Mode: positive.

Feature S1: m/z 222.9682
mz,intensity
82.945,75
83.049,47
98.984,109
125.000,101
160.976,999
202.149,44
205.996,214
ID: Ion formula C4H10Cl2O4P+; adduct and structure open. Possibly formed in the source. RT 38.1 min.

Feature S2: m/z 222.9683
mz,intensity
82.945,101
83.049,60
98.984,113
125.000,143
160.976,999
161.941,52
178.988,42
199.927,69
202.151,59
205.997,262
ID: Ion formula C4H10Cl2O4P+; adduct and structure open. Possibly formed in the source. RT 38.0 min.

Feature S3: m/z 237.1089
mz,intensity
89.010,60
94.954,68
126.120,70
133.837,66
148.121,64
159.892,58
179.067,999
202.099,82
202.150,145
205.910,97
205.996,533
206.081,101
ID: No confident match or formula. RT 37.8 min.

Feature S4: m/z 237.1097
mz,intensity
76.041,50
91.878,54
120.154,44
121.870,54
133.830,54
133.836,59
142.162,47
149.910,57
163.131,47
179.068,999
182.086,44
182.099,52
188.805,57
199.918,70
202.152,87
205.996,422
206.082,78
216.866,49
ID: Not annotated. RT 37.6 min.

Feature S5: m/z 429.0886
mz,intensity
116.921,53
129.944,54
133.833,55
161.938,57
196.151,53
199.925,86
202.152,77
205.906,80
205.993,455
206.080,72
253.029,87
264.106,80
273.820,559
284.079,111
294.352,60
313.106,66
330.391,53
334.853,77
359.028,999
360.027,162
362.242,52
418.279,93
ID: No annotation. RT 37.7 min.

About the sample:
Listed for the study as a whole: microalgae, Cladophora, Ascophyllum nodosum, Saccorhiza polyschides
MS platform: LTQ Orbitrap
Preparation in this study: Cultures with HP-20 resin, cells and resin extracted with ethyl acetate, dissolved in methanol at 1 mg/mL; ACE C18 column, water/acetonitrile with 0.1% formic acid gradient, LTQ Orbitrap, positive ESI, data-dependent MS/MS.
Strain: CCAP 849-1
Material: microalgal culture extract
Extract: ethyl acetate
Project: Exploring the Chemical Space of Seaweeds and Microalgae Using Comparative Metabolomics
